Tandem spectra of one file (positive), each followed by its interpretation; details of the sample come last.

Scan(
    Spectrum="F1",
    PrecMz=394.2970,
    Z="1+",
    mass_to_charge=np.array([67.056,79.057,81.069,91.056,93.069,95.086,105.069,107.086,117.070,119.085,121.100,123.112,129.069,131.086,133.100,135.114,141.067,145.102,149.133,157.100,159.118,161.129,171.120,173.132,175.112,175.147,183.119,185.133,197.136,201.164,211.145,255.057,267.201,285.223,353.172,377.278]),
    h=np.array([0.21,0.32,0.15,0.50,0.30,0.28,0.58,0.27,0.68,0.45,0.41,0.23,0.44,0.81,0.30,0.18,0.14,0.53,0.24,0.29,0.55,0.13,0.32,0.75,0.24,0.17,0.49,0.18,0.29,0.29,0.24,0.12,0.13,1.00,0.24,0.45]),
    annotation=["","","C6H9+","","C7H9+","C7H11+","C8H9+","C8H11+","C9H9+","C9H11+","C9H13+","","C10H9+","C10H11+","C10H13+","","","C11H13+","C11H17+","C12H13+","C12H15+","","","C13H17+","C12H15O+","","C14H15+","C14H17+","","C15H21+","","","","C20H29O+","",""]
)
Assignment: Best ion formula, uncertain: C23H40NO4+. Retention 8.0 min.

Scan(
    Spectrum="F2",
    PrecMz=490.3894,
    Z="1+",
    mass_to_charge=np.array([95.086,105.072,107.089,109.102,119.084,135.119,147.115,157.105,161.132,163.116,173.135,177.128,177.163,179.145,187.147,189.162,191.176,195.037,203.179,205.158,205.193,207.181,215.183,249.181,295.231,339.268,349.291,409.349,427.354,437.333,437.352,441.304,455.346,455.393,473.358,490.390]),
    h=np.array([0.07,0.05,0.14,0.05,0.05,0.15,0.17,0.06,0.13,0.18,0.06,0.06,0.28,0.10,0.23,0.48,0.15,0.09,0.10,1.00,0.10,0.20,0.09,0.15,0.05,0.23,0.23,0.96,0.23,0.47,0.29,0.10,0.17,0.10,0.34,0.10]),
    annotation=["C7H11+","","","C8H13+","","","","","C12H17+","","","C12H17O+","C13H21+","C12H19O+","C14H19+","C14H21+","","","C15H23+","C14H21O+","","","","","","","","C29H45O+","C29H47O2+","","","","","","","precursor"]
)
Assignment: Ion formula C30H52NO4+; adduct and structure open. Likely class: Prenol lipids. Retention 7.6 min.

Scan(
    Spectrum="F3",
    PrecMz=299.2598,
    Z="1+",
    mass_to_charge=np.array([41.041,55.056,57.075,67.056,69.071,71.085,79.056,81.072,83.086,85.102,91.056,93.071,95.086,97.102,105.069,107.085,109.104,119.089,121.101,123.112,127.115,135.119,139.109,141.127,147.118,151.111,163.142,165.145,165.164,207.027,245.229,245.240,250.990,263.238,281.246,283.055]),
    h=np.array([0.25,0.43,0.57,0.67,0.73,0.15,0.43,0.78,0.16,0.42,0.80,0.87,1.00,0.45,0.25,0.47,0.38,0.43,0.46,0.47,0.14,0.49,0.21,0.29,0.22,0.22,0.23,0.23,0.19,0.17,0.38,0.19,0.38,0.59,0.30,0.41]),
    annotation=["","","","C5H7+","C5H9+","C5H11+","","","C6H11+","C6H13+","C7H7+","C7H9+","C7H11+","C7H13+","C8H9+","C8H11+","","","C9H13+","","","","","C9H17O+","C11H15+","C10H15O+","","","C12H21+","","C18H29+","","","C18H31O+","C18H33O2+",""]
)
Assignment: Ion formula C18H35O3+; adduct and structure open. Likely class: Fatty Acyls. Retention 8.0 min.
Structure candidates, most likely first: FA 18:1+1O, CCCCCCCCC1OC1CCCCCCCC(=O)O as [M+H]+, p=0.26; 9,10-Dihydroxystearic acid, CCCCCCCCC(O)C(O)CCCCCCCC(=O)O as [M+H-H2O]+, p=0.03; none of these, p=0.71

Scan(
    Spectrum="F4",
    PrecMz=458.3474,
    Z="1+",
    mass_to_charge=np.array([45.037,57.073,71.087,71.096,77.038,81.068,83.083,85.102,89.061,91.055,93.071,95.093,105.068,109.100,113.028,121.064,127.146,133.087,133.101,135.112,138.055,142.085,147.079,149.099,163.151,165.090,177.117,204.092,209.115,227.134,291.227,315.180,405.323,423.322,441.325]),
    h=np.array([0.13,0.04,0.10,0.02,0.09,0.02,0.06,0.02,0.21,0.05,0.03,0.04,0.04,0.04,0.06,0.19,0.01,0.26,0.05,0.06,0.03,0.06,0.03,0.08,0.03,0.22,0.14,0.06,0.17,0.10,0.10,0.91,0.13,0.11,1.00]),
    annotation=["","","C5H11+","","C6H5+","","","","","C7H7+","","","","C8H13+","","C8H9O+","","","C10H13+","","","","","","","C10H13O2+","","","","","","C16H27O6+","C22H45O6+","","C25H45O6+"]
)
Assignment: Ion C25H48NO6+, likely [M+NH4]+ of C25H44O6; structure open. Likely class: Benzene and substituted derivatives. Retention 7.7 min.
Structure candidates for C25H44O6 [M+NH4]+, most likely first: CCCCCCC(C)(C)c1ccc(OCCOCCOCCOCCOCCO)cc1, p=0.50; CCCCCCCCCc1ccc(OCCOCCOCCOCCOCCO)cc1, p=0.06; CCC(C)CCC(CC)c1ccc(OCCOCCOCCOCCOCCO)cc1, p=0.04; CCCCCC(C)(CC)c1ccc(OCCOCCOCCOCCOCCO)cc1, p=0.04; none of these, p=0.36

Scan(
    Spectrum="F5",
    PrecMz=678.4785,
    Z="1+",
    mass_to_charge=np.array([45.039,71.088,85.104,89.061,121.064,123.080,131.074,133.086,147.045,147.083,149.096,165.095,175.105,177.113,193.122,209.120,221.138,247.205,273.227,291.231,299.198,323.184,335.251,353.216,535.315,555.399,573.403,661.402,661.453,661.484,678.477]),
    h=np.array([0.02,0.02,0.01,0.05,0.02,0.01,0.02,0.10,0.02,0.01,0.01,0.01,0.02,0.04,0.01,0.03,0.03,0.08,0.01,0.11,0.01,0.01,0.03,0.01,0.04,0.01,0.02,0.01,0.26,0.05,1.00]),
    annotation=["","","","C4H9O2+","C8H9O+","C8H11O+","","C6H13O3+","C9H7O2+","","","","","C8H17O4+","","","C10H21O5+","C17H27O+","","C19H31O2+","","","","C16H33O8+","C26H47O11+","","C31H57O9+","","C35H65O11+","","precursor"]
)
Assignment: Ion C35H68NO11+, likely [M+NH4]+ of C35H64O11; structure open. Retention 7.6 min.
Structure candidates for C35H64O11 [M+NH4]+, most likely first: CCCCCCCCCc1ccc(OCCOCCOCCOCCOCCOCCOCCOCCOCCOCCO)cc1, p=0.49; CCCCCCCCCc1ccccc1OCCOCCOCCOCCOCCOCCOCCOCCOCCOCCO, p=0.09; CCC(C)CCC(CC)c1ccc(OCCOCCOCCOCCOCCOCCOCCOCCOCCOCCO)cc1, p=0.04; CC(C)C(C)CC(C)(C)c1ccc(OCCOCCOCCOCCOCCOCCOCCOCCOCCOCCO)cc1, p=0.04; none of these, p=0.34

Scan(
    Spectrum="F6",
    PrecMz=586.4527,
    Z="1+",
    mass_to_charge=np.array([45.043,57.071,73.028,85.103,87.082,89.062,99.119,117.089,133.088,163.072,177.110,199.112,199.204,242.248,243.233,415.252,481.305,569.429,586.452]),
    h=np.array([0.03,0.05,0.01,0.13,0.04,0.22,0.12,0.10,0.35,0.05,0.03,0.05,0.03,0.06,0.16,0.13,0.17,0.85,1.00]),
    annotation=["","C4H9+","","C6H13+","C5H11O+","","","","","","","C14H15O+","","C15H32NO+","C15H31O2+","C18H39O10+","","C29H61O10+","precursor"]
)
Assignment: Ion formula C29H64NO10+; adduct and structure open. Retention 7.6 min.

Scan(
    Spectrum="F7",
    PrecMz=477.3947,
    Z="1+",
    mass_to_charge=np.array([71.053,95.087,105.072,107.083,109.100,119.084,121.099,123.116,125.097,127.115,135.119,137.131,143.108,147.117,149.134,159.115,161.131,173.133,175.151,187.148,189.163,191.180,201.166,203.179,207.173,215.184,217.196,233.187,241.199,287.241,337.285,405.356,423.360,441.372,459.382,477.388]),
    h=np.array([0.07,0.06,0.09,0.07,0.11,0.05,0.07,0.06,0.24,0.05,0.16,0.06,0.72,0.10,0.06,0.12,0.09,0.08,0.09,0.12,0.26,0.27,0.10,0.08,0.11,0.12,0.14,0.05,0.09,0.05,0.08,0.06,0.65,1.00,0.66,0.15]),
    annotation=["","C7H11+","","","C8H13+","C9H11+","","","C8H13O+","","","","C8H15O2+","C11H15+","","","","","","","C14H21+","C14H23+","","","C14H23O+","","","","","","","","C30H47O+","C30H49O2+","C30H51O3+",""]
)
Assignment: Level 3: C30H52O4 | [M+H]+ | CC(C)(O)C1CCC(C)(C2CCC3(C)C2C(O)CC2C4(C)CCC(O)C(C)(C)C4CCC23C)O1 or isomer. Retention 7.8 min.

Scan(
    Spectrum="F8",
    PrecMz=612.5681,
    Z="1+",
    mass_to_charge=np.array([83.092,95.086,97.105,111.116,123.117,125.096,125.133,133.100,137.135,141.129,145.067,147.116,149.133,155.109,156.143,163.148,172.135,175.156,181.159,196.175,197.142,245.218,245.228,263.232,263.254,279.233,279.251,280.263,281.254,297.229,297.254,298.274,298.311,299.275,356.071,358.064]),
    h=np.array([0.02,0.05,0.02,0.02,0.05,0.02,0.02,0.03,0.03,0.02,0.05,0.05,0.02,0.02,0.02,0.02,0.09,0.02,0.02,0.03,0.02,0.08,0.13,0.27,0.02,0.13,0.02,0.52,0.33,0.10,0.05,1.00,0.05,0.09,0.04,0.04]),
    annotation=["","C7H11+","","","C9H15+","","","","","","","C11H15+","","","","","C9H18NO2+","","","","","","C18H29+","C13H31N2O3+","","C18H31O2+","","C18H34NO+","","","C17H33N2O2+","C18H36NO2+","C19H40NO+","","",""]
)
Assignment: Ion formula C36H74N3O4+; adduct and structure open. This ion alone may not settle the call. Retention 7.5 min.

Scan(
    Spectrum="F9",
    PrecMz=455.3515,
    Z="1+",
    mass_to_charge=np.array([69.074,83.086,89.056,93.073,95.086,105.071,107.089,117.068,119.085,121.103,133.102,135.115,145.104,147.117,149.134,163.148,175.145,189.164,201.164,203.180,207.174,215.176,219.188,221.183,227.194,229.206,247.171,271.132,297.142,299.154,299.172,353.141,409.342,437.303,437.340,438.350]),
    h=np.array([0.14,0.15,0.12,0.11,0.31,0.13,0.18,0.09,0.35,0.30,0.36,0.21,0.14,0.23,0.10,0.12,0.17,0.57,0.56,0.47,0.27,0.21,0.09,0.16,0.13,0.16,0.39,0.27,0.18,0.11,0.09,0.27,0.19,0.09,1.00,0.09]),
    annotation=["","C6H11+","","","C7H11+","C8H9+","","","C9H11+","C9H13+","C10H13+","C10H15+","","C11H15+","C11H17+","C12H19+","","C14H21+","C15H21+","C15H23+","C14H23O+","","","","","","C16H23O2+","C17H19O3+","","","","","","","C30H45O2+",""]
)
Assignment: Ion C30H47O3+, likely [M+H]+ of C30H46O3; structure open. Retention 7.7 min.
Structure candidates for C30H46O3 [M+H]+, most likely first: 3-Hydroxy-11-ursen-28,13-olide, CC1CCC23CCC4(C)C5(C)CCC6C(C)(C)C(O)CCC6(C)C5C=CC4(OC2=O)C3C1C, p=0.08; Sanguisorbigenin, CC1=C(C)C2C3=CCC4C5(C)CCC(O)C(C)(C)C5CCC4(C)C3(C)CCC2(C(=O)O)CC1, p=0.08; none of these, p=0.84

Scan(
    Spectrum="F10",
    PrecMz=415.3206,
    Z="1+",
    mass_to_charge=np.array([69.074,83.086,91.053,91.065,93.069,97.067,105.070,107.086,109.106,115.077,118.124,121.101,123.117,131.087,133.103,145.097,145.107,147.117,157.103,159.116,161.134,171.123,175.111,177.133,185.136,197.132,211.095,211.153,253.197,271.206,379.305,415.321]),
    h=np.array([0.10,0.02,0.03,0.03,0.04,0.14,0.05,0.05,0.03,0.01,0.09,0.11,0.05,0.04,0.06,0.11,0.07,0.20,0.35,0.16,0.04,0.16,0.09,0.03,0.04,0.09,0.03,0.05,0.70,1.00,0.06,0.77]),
    annotation=["","","","","C7H9+","","C8H9+","C8H11+","","","","C9H13+","C9H15+","C10H11+","","","","C11H15+","","C12H15+","C12H17+","","C12H15O+","","","C15H17+","","","C19H25+","C19H27O+","","precursor"]
)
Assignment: Ion formula C27H43O3+; adduct and structure open. Retention 7.4 min.

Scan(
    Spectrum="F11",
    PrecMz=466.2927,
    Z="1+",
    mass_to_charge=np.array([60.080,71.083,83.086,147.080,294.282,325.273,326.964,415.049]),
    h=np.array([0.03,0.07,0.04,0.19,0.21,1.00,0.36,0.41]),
    annotation=["","","","C10H11O+","C19H36NO+","C20H37O3+","",""]
)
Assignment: Lipid: LPE 17:1 (C22H44NO7P, [M+H]+). Retention 7.9 min.

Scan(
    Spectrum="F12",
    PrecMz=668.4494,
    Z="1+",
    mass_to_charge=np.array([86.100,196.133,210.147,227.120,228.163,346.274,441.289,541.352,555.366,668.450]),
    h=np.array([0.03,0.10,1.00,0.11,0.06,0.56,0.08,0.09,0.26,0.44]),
    annotation=["","C11H18NO2+","C7H20N3O4+","C14H15N2O+","","","C24H41O7+","","","precursor"]
)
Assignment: Ion formula C35H62N3O9+; adduct and structure open. Likely class: Peptidomimetics. Retention 7.8 min.

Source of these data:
Source given for the study: unidentified soil organisms
Acquired on: TripleTOF 5600
Sample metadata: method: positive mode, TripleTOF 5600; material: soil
Data set: Nitrogen deposition soil samples
Repository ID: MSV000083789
